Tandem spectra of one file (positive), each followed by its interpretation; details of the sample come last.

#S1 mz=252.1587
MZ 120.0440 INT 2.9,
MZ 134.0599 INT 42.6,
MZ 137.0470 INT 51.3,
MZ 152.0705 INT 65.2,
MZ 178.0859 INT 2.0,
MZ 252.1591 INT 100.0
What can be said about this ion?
The ion is C14H22NO3+. Likely class: Benzene and substituted derivatives. tR 270 s.
Peaks: 120.0440 C7H6NO+ (C7H16O2 lost); 134.0599 C8H8NO+ (C6H14O2 lost); 137.0470 C7H7NO2+•; 152.0705 C8H10NO2+ (C6H12O lost); 252.1591 precursor

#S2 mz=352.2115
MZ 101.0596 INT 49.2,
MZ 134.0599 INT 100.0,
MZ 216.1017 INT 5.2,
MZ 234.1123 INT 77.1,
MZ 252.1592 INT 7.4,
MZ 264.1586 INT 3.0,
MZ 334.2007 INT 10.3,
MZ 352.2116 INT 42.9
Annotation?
The ion is C19H30NO5+. Likely class: Benzene and substituted derivatives. tR 277 s.
Peaks: 101.0596 C5H9O2+; 134.0599 C8H8NO+; 234.1123 C13H16NO3+ (C6H14O2 lost); 252.1592 C14H22NO3+ (C5H8O2 lost); 334.2007 C19H28NO4+ (H2O lost); 352.2116 precursor

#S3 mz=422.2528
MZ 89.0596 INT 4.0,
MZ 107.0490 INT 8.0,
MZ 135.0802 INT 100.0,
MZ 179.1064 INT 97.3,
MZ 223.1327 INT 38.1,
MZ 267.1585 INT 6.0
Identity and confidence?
The ion is C23H36NO6+. Likely class: Benzene and substituted derivatives. tR 229 s.
Peaks: 107.0490 C7H7O+; 135.0802 C9H11O+; 179.1064 C11H15O2+; 223.1327 C13H19O3+ (C10H17NO3 lost); 267.1585 C15H23O4+ (C8H13NO2 lost)

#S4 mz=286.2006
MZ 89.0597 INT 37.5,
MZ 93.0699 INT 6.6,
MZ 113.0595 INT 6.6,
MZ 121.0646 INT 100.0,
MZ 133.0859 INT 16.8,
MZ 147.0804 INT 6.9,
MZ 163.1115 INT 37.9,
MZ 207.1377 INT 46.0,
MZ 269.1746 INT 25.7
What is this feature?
The ion is C15H28NO4+. tR 236 s.
Peaks: 93.0699 C7H9+ (C8H19NO4 lost); 113.0595 C6H9O2+ (C9H19NO2 lost); 121.0646 C8H9O+ (C7H19NO3 lost); 147.0804 C10H11O+ (C5H17NO3 lost); 207.1377 C13H19O2+ (C2H9NO2 lost); 269.1746 C15H25O4+ (NH3 lost)

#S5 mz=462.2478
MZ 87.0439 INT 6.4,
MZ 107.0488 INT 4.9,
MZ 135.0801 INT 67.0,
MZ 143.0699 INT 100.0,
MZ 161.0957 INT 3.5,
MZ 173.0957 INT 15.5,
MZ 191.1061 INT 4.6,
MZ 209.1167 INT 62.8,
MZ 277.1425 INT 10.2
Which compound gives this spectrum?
The ion is C25H36NO7+. Likely class: Benzene and substituted derivatives. tR 245 s.
Peaks: 87.0439 C4H7O2+; 107.0488 C7H7O+; 135.0801 C9H11O+; 143.0699 C7H11O3+; 173.0957 C12H13O+; 191.1061 C12H15O2+; 209.1167 C12H17O3+; 277.1425 C16H21O4+ (C9H15NO3 lost)

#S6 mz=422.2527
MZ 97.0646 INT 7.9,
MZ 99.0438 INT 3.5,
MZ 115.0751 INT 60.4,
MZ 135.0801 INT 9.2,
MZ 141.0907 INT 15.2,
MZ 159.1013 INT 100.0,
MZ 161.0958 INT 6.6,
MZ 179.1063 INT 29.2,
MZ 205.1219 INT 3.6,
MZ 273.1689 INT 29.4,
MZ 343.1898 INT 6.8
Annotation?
The ion is C23H36NO6+. tR 208 s.
Peaks: 97.0646 C6H9O+; 115.0751 C6H11O2+; 135.0801 C9H11O+; 141.0907 C8H13O2+; 159.1013 C8H15O3+; 161.0958 C11H13O+; 179.1063 C11H15O2+; 273.1689 C14H25O5+ (C9H11NO lost); 343.1898 C21H27O4+ (C2H9NO2 lost)

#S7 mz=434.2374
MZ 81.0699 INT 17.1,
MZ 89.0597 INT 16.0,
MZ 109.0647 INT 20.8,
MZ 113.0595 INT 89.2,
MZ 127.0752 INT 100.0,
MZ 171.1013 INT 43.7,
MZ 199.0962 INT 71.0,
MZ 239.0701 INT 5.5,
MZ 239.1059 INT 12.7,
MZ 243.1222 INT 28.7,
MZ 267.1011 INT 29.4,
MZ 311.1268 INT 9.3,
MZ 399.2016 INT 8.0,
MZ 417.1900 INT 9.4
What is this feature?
Ion C20H36NO9+, likely [M+NH4]+ of C20H32O9; structure open. tR 229 s.
Peaks: 81.0699 C6H9+; 89.0597 C4H9O2+; 109.0647 C7H9O+; 113.0595 C6H9O2+; 127.0752 C7H11O2+; 171.1013 C9H15O3+; 199.0962 C10H15O4+; 243.1222 C12H19O5+ (C8H17NO4 lost); 399.2016 C20H31O8+ (H2O + NH3 lost)

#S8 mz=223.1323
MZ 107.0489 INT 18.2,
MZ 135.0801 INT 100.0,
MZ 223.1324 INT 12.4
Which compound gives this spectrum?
The ion is C13H19O3+. tR 224 s.
Peaks: 107.0489 C7H7O+ (C6H12O2 lost); 135.0801 C9H11O+ (C4H8O2 lost); 223.1324 precursor

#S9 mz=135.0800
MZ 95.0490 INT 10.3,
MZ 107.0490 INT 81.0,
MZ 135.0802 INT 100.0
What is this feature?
The ion is C9H11O+. Likely class: Phenol ethers. tR 225 s.
Peaks: 95.0490 C6H7O+ (C3H4 lost); 107.0490 C7H7O+ (C2H4 lost); 135.0802 precursor

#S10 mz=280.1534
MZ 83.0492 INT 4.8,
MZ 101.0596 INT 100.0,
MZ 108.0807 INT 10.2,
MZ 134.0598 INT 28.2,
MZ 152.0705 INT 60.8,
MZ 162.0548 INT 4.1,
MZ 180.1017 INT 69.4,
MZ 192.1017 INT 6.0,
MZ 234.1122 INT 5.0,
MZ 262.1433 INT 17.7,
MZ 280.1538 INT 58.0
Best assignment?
The ion is C15H22NO4+. Likely class: Benzene and substituted derivatives. tR 241 s.
Peaks: 83.0492 C5H7O+ (C10H15NO3 lost); 101.0596 C5H9O2+ (C10H13NO2 lost); 108.0807 C7H10N+ (C8H12O4 lost); 134.0598 C8H8NO+ (C7H14O3 lost); 152.0705 C8H10NO2+ (C7H12O2 lost); 162.0548 C9H8NO2+ (C6H14O2 lost); 180.1017 C10H14NO2+ (C5H8O2 lost); 192.1017 C11H14NO2+ (C4H8O2 lost); 234.1122 C13H16NO3+ (C2H6O lost); 262.1433 C15H20NO3+ (H2O lost); 280.1538 precursor

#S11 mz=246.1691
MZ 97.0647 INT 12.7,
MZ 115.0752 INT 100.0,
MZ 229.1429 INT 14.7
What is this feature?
The ion is C12H24NO4+. Likely class: Carboxylic acids and derivatives. tR 219 s.
Peaks: 97.0647 C6H9O+ (C6H15NO3 lost); 115.0752 C6H11O2+ (C6H13NO2 lost); 229.1429 C12H21O4+ (NH3 lost)

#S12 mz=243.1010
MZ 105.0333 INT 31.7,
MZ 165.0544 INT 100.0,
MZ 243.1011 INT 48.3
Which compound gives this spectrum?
Ion C15H15O3+, likely [M+H]+ of C15H14O3; structure open. Likely class: Benzene and substituted derivatives. tR 257 s.
Peaks: 105.0333 C7H5O+ (C8H10O2 lost); 165.0544 C9H9O3+ (C6H6 lost); 243.1011 precursor

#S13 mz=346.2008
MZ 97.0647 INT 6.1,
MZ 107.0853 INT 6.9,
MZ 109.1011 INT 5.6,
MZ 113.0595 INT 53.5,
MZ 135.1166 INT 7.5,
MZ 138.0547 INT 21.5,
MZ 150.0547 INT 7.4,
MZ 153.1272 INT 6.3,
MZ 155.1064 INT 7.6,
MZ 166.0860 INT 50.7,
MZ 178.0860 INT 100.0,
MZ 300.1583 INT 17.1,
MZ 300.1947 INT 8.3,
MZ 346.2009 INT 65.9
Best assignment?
The ion is C20H28NO4+. Likely class: Benzene and substituted derivatives. tR 284 s.
Peaks: 97.0647 C6H9O+; 107.0853 C8H11+; 109.1011 C8H13+; 113.0595 C6H9O2+; 135.1166 C10H15+; 138.0547 C7H8NO2+; 150.0547 C8H8NO2+ (C12H20O2 lost); 153.1272 C10H17O+ (C10H11NO3 lost); 155.1064 C9H15O2+ (C11H13NO2 lost); 166.0860 C9H12NO2+ (C11H16O2 lost); 178.0860 C10H12NO2+ (C10H16O2 lost); 300.1583 C18H22NO3+ (C2H6O lost); 300.1947 C19H26NO2+ (CH2O2 lost); 346.2009 precursor

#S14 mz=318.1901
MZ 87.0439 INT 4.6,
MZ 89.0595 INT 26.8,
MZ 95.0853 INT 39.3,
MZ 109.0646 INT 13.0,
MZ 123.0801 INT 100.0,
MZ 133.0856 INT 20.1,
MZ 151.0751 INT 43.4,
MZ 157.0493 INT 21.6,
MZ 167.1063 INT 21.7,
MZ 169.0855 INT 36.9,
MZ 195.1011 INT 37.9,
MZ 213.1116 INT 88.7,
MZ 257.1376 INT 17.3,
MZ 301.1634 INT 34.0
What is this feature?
Ion C15H28NO6+, likely [M+NH4]+ of C15H24O6; structure open. tR 215 s.
Peaks: 87.0439 C4H7O2+; 89.0595 C4H9O2+; 95.0853 C7H11+; 109.0646 C7H9O+; 123.0801 C8H11O+ (C7H17NO5 lost); 133.0856 C6H13O3+ (C9H15NO3 lost); 151.0751 C9H11O2+ (C6H17NO4 lost); 157.0493 C7H9O4+ (C8H19NO2 lost); 167.1063 C10H15O2+ (C5H13NO4 lost); 169.0855 C9H13O3+ (C6H15NO3 lost); 213.1116 C11H17O4+ (C4H11NO2 lost); 257.1376 C13H21O5+ (C2H7NO lost); 301.1634 C15H25O6+ (NH3 lost)

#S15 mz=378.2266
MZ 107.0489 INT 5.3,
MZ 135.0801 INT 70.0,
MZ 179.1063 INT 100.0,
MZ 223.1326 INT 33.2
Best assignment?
The ion is C21H32NO5+. Likely class: Benzene and substituted derivatives. tR 226 s.
Peaks: 107.0489 C7H7O+; 135.0801 C9H11O+; 179.1063 C11H15O2+ (C10H17NO3 lost); 223.1326 C13H19O3+ (C8H13NO2 lost)

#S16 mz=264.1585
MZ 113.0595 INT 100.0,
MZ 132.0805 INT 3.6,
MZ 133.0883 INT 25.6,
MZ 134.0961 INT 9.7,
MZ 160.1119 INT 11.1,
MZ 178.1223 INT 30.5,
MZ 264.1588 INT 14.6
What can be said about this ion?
The ion is C15H22NO3+. tR 215 s.
Peaks: 113.0595 C6H9O2+ (C9H13NO lost); 134.0961 C9H12N+ (C6H10O3 lost); 160.1119 C11H14N+ (C4H8O3 lost); 178.1223 C11H16NO+ (C4H6O2 lost); 264.1588 precursor

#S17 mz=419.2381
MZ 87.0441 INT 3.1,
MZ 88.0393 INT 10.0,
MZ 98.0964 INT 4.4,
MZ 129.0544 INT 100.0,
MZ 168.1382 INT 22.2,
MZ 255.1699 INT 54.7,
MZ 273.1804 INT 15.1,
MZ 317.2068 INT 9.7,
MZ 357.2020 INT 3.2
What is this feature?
Ion C19H35N2O8+, likely [M+H]+ of C19H34N2O8; structure open. tR 202 s.
Peaks: 88.0393 C3H6NO2+; 98.0964 C6H12N+; 129.0544 C6H9O3+; 168.1382 C10H18NO+; 255.1699 C13H23N2O3+ (C6H12O5 lost); 273.1804 C13H25N2O4+ (C6H10O4 lost); 317.2068 C15H29N2O5+ (C4H6O3 lost)

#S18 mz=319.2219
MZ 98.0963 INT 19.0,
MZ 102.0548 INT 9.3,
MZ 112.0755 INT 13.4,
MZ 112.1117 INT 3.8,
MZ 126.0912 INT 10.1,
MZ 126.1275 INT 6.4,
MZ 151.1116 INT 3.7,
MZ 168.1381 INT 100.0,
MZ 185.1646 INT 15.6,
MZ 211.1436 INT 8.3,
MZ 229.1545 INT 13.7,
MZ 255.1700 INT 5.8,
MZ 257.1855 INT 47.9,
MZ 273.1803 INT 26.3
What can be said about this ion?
Ion C15H31N2O5+, likely [M+H]+ of C15H30N2O5; structure open. Likely class: Carboxylic acids and derivatives. tR 200 s.
Peaks: 98.0963 C6H12N+; 102.0548 C4H8NO2+; 112.0755 C6H10NO+; 126.0912 C7H12NO+ (C8H19NO4 lost); 126.1275 C8H16N+ (C7H15NO5 lost); 168.1381 C10H18NO+ (C5H13NO4 lost); 185.1646 C10H21N2O+ (C5H10O4 lost); 229.1545 C11H21N2O3+ (C4H10O2 lost); 255.1700 C13H23N2O3+ (C2H8O2 lost); 257.1855 C13H25N2O3+ (C2H6O2 lost); 273.1803 C13H25N2O4+ (C2H6O lost)

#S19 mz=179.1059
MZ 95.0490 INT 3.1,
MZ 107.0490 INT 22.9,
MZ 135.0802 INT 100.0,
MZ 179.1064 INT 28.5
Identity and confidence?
The ion is C11H15O2+. tR 226 s.
Chance of each structure for C11H14O2 [M+H]+: 3-(4-hydroxyphenyl)-3-methylbutanal, CC(C)(CC=O)c1ccc(O)cc1 (0.21); 2,4,4-trimethyl-1,3-benzodioxine, CC1Oc2ccccc2C(C)(C)O1 (0.03); something else (0.76)
Peaks: 107.0490 C7H7O+ (C4H8O lost); 135.0802 C9H11O+ (C2H4O lost); 179.1064 precursor

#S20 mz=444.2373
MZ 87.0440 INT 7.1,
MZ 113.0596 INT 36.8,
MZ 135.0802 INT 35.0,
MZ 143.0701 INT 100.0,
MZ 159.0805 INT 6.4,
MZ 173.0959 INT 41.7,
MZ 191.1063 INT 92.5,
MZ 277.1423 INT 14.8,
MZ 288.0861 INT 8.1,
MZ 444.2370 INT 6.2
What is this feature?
The ion is C25H34NO6+. Likely class: Benzene and substituted derivatives. tR 291 s.
Peaks: 87.0440 C4H7O2+; 113.0596 C6H9O2+; 135.0802 C9H11O+; 143.0701 C7H11O3+; 159.0805 C11H11O+; 173.0959 C12H13O+; 191.1063 C12H15O2+; 277.1423 C16H21O4+ (C9H13NO2 lost); 288.0861 C15H14NO5+ (C10H20O lost); 444.2370 precursor

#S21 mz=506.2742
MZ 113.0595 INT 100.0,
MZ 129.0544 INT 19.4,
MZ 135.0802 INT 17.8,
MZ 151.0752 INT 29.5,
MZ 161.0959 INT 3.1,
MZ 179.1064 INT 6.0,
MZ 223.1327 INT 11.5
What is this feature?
Ion C27H40NO8+, likely [M+NH4]+ of C27H36O8; structure open. tR 272 s.
Peaks: 113.0595 C6H9O2+; 129.0544 C6H9O3+; 135.0802 C9H11O+; 151.0752 C9H11O2+; 179.1064 C11H15O2+; 223.1327 C13H19O3+

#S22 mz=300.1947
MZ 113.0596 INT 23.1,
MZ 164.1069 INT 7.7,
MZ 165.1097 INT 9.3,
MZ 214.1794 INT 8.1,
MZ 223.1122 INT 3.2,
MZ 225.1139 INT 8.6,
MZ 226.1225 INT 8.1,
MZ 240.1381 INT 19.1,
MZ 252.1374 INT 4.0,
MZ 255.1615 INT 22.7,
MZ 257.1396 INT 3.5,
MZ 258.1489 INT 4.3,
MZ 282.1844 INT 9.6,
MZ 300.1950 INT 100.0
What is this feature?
Ion C19H26NO2+, likely [M+H]+ of C19H25NO2; structure open. tR 251 s.
Peaks: 113.0596 C6H9O2+ (C13H17N lost); 164.1069 C10H14NO+ (C9H12O lost); 223.1122 C16H15O+ (C3H11NO lost); 225.1139 C15H15NO+•; 226.1225 C15H16NO+ (C4H10O lost); 240.1381 C16H18NO+ (C3H8O lost); 252.1374 C17H18NO+ (C2H8O lost); 255.1615 C17H21NO+•; 258.1489 C16H20NO2+ (C3H6 lost); 282.1844 C19H24NO+ (H2O lost); 300.1950 precursor

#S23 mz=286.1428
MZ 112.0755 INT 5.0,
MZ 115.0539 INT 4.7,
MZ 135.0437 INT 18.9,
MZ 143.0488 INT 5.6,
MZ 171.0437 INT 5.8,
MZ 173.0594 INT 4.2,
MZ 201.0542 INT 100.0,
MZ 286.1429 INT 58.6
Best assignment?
Putatively Piperine (C17H19NO3, [M+H]+): c12ccc(C=CC=CC(=O)N3CCCCC3)cc1OCO2. Class: Alkaloids and derivatives. tR 257 s.
Peaks: 112.0755 C6H10NO+ (*C(=O)N1CCCCC1); 115.0539 C9H7+ (C8H13NO3 lost); 135.0437 C8H7O2+ (C9H13NO lost); 143.0488 C10H7O+ (C7H13NO2 lost); 171.0437 C11H7O2+ (C6H13NO lost); 173.0594 C11H9O2+ (*C=CC=Cc1ccc2c(c1)OCO2); 201.0542 C12H9O3+ (*C(=O)C=CC=Cc1ccc2c(c1)OCO2); 286.1429 precursor

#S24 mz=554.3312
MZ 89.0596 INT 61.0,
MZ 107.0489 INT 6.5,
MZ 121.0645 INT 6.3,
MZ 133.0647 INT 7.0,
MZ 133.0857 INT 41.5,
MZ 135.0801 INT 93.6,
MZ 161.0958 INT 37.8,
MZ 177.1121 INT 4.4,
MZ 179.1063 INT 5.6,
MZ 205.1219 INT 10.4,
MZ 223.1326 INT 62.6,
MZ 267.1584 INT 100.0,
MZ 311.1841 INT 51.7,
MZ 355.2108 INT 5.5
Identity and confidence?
Ion C29H48NO9+, likely [M+NH4]+ of C29H44O9; structure open. Likely class: Benzene and substituted derivatives. tR 234 s.
Chance of each structure for C29H44O9 [M+NH4]+: CC(C)(c1ccc(OCCOCCOCCO)cc1)c1ccc(OCCOCCOCCOCCO)cc1 (in silico) (0.16); CC(C)(c1ccc(OCCOCCOCCO)cc1)c1ccc(OCCOCCOCCO)c(CCO)c1 (0.06); something else (0.78)
Peaks: 89.0596 C4H9O2+; 107.0489 C7H7O+; 121.0645 C8H9O+; 133.0647 C9H9O+; 133.0857 C6H13O3+; 135.0801 C9H11O+; 161.0958 C11H13O+; 177.1121 C8H17O4+; 179.1063 C11H15O2+; 205.1219 C13H17O2+; 223.1326 C13H19O3+; 267.1584 C15H23O4+; 311.1841 C17H27O5+; 355.2108 C19H31O6+ (C10H17NO3 lost)

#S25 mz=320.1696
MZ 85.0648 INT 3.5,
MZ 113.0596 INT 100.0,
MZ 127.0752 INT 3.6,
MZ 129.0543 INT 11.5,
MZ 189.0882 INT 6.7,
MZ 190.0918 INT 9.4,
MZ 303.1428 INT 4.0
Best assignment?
Ion C14H26NO7+, likely [M+NH4]+ of C14H22O7; structure open. tR 202 s.
Chance of each structure for C14H22O7 [M+NH4]+: C=C(C)C(=O)OCCOCCOCCOC(=O)CC(C)=O (in silico) (0.15); C=C(C)C(=O)OCCOCCOCCOC(=O)C(=C)CO (in silico) (0.03); something else (0.82)
Peaks: 113.0596 C6H9O2+; 129.0543 C6H9O3+ (C8H17NO4 lost); 303.1428 C14H23O7+ (NH3 lost)

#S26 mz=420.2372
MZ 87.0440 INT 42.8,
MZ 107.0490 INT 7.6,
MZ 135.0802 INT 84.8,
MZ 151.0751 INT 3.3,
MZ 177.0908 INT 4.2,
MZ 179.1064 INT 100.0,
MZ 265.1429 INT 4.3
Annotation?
The ion is C23H34NO6+. Likely class: Benzene and substituted derivatives. tR 264 s.
Peaks: 87.0440 C4H7O2+; 107.0490 C7H7O+; 135.0802 C9H11O+; 177.0908 C11H13O2+; 179.1064 C11H15O2+; 265.1429 C15H21O4+ (C8H13NO2 lost)

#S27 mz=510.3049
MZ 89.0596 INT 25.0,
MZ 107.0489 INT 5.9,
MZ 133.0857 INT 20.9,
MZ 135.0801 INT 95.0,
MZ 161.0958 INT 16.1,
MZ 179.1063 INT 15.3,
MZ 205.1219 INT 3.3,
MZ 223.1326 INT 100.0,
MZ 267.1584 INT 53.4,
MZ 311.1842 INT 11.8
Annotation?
The ion is C27H44NO8+. tR 232 s.
Peaks: 107.0489 C7H7O+; 135.0801 C9H11O+; 161.0958 C11H13O+; 179.1063 C11H15O2+; 223.1326 C13H19O3+; 267.1584 C15H23O4+; 311.1842 C17H27O5+ (C10H17NO3 lost)

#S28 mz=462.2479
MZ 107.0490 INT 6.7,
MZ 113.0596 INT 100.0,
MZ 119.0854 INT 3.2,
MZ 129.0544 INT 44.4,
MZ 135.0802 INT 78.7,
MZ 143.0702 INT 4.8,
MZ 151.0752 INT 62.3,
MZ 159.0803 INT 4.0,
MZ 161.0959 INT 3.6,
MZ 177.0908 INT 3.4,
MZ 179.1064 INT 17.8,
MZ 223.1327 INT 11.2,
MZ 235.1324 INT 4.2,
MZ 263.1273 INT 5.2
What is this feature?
Ion C25H36NO7+, likely [M+NH4]+ of C25H32O7; structure open. Likely class: Benzene and substituted derivatives. tR 272 s.
Peaks: 107.0490 C7H7O+; 113.0596 C6H9O2+; 129.0544 C6H9O3+; 135.0802 C9H11O+; 143.0702 C7H11O3+; 151.0752 C9H11O2+; 179.1064 C11H15O2+; 223.1327 C13H19O3+; 235.1324 C14H19O3+; 263.1273 C15H19O4+ (C10H17NO3 lost)

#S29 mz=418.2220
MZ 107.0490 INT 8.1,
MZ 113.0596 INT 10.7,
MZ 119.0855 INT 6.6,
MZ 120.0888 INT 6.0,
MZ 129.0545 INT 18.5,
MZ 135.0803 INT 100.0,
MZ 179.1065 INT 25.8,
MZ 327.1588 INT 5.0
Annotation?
Ion C23H32NO6+, likely [M+NH4]+ of C23H28O6; structure open. Likely class: Benzene and substituted derivatives. tR 272 s.
Peaks: 107.0490 C7H7O+; 113.0596 C6H9O2+; 119.0855 C9H11+; 129.0545 C6H9O3+; 135.0803 C9H11O+; 179.1065 C11H15O2+; 327.1588 C20H23O4+ (C3H9NO2 lost)

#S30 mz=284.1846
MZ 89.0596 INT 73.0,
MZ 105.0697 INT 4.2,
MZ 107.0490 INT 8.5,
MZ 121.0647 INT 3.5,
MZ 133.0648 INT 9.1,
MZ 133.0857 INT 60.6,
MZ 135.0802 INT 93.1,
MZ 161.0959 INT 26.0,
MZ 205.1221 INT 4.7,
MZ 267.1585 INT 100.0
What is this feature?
Ion C15H26NO4+, likely [M+NH4]+ of C15H22O4; structure open. tR 223 s.
Peaks: 105.0697 C8H9+ (C7H17NO4 lost); 107.0490 C7H7O+ (C8H19NO3 lost); 133.0648 C9H9O+ (C6H17NO3 lost); 135.0802 C9H11O+ (C6H15NO3 lost); 205.1221 C13H17O2+ (C2H9NO2 lost); 267.1585 C15H23O4+ (NH3 lost)

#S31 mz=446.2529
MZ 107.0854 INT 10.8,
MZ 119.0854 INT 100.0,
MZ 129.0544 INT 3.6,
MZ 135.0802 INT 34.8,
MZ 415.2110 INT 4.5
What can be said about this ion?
The ion is C25H36NO6+. tR 269 s.
Peaks: 107.0854 C8H11+; 119.0854 C9H11+; 135.0802 C9H11O+; 415.2110 C24H31O6+ (CH5N lost)

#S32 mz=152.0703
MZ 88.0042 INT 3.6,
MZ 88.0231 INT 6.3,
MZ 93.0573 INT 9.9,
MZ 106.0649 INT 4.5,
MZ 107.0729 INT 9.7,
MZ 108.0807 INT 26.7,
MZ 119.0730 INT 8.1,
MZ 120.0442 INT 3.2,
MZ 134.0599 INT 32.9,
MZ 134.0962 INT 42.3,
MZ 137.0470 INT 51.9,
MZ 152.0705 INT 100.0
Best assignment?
The ion is C8H10NO2+. Likely class: Benzene and substituted derivatives. Possibly formed in the source. tR 221 s.
Peaks: 93.0573 C6H7N+•; 106.0649 C7H8N+ (CH2O2 lost); 107.0729 C7H9N+•; 108.0807 C7H10N+ (CO2 lost); 120.0442 C7H6NO+ (CH4O lost); 134.0599 C8H8NO+ (H2O lost); 137.0470 C7H7NO2+•; 152.0705 precursor

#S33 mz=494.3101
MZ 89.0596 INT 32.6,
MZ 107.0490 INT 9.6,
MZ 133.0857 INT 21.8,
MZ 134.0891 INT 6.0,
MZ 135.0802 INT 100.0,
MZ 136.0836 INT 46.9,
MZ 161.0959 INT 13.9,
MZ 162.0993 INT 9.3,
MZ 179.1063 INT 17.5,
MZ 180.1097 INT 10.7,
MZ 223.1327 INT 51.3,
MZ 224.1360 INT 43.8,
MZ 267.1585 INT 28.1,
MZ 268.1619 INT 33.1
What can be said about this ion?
Ion C27H44NO7+, likely [M+NH4]+ of C27H40O7; structure open. tR 231 s.
Peaks: 107.0490 C7H7O+; 135.0802 C9H11O+; 161.0959 C11H13O+; 179.1063 C11H15O2+; 223.1327 C13H19O3+; 267.1585 C15H23O4+

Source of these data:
Sample origin: Homo sapiens
Mass spectrometer: Q Exactive
Extract: methanol-water (1:1)
Clinical group: no disease reported
Material: tooth powder
Method: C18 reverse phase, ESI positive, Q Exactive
Dataset: phase2 1000 teeth
Keywords: Teeth, Stains
